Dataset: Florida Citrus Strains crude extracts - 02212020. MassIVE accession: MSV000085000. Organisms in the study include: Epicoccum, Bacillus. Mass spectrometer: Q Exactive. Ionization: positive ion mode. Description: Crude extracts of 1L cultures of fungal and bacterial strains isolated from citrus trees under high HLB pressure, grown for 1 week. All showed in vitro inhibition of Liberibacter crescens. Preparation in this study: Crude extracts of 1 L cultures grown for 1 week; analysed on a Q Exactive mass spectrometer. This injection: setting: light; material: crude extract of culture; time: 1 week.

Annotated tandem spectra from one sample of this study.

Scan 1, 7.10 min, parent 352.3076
81.0707 (3), 83.0864 (7, C6H11+), 85.1021 (51, C6H13+), 87.0448 (1), 89.0606 (100), 91.0550 (1), 93.0707 (2), 95.0863 (2), 97.1021 (2), 99.1176 (4), 105.0706 (1), 107.0710 (8, C4H11O3+), 107.0862 (3), 109.1019 (2), 119.0862 (1), 121.1017 (3), 133.0865 (54), 135.1173 (1), 141.1644 (3), 142.9392 (2), 147.1177 (1), 151.0971 (8, C6H15O4+), 161.1330 (2), 163.1487 (3), 177.1128 (14), 189.1279 (1), 195.1235 (72, C8H19O5+), 229.2168 (3), 271.2057 (1), 289.2166 (1), 291.2534 (1), 299.2022 (1), 311.1278 (4), 317.2120 (1), 335.2803 (74, C18H39O5+ (loss of NH3))
Assignment: C18H42NO5+; most likely C18H38O5 as [M+NH4]+. No structure assigned. Class: Organooxygen compounds.
Structure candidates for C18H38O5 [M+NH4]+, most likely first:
- 2-[2-[2-(2-decoxyethoxy)ethoxy]ethoxy]ethanol, CCCCCCCCCCOCCOCCOCCOCCO (37%)
- 2-[2-[2-[2-(8-methylnonoxy)ethoxy]ethoxy]ethoxy]ethanol, CC(C)CCCCCCCOCCOCCOCCOCCO (5%)
- something else (58%)

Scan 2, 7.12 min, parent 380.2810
81.0707 (4, C6H9+), 83.0864 (14, C6H11+), 89.0605 (5), 95.0864 (4, C7H11+), 100.0402 (15, C4H6NO2+), 107.0867 (4, C8H11+), 109.1018 (5, C8H13+), 119.0863 (5, C9H11+), 121.1019 (5, C9H13+), 125.1332 (4), 131.0863 (4), 133.1017 (9, C10H13+), 145.1018 (6, C11H13+), 147.1171 (4, C11H15+), 159.1174 (7, C12H15+), 161.0962 (4), 161.1333 (6, C12H17+), 164.1075 (4, C10H14NO+), 173.1331 (8, C13H17+), 177.0916 (5, C11H13O2+), 178.1238 (4, C11H16NO+), 187.1488 (10, C14H19+), 238.1815 (4), 250.1820 (4, C15H24NO2+), 257.2273 (13, C19H29+), 263.2382 (8, C18H31O+), 267.2116 (9, C20H27+), 274.2533 (6, C19H32N+), 285.2225 (8, C20H29O+ (loss of C2H9NO3)), 291.2326 (11, C19H31O2+ (loss of C3H7NO2)), 302.2489 (95, C20H32NO+ (loss of C2H6O3)), 303.2334 (7, C20H31O2+ (loss of C2H7NO2)), 316.2647 (20, C21H34NO+ (loss of CH2O2 + H2O)), 320.2594 (100, C20H34NO2+ (loss of C2H4O2)), 344.2594 (17, C22H34NO2+ (loss of 2 H2O)), 362.2702 (75, C22H36NO3+ (loss of H2O))
Assignment: C22H38NO4+; most likely C22H37NO4 as [M+H]+. No structure assigned.

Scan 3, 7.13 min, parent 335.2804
81.0708 (3), 83.0864 (9, C6H11+), 85.1021 (45), 89.0606 (100), 93.0708 (2), 95.0863 (3), 97.1020 (2), 99.1178 (4), 105.0707 (1), 107.0709 (6, C4H11O3+), 107.0865 (1), 109.1018 (4), 119.0862 (2), 121.0655 (1), 121.1021 (2), 130.0869 (1), 133.0865 (45), 135.1175 (1), 141.1642 (2, C10H21+), 151.0971 (7, C6H15O4+), 153.0896 (1), 161.1329 (1), 175.1490 (1), 177.1130 (9), 195.1235 (40, C8H19O5+), 207.1203 (1), 229.2170 (1, C14H29O2+), 299.2018 (2), 335.2793 (12, C18H39O5+ (precursor))
Assignment: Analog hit: Tetraethyleneglycol monobutyl ether | CCCCOCCOCCOCCOCCO | [M+H]+ | delta +84.0939 | +C6H12. That gives C18H38O5 ([M+H]+). The scaffold is a hypothesis. May be an in-source fragment of 1.
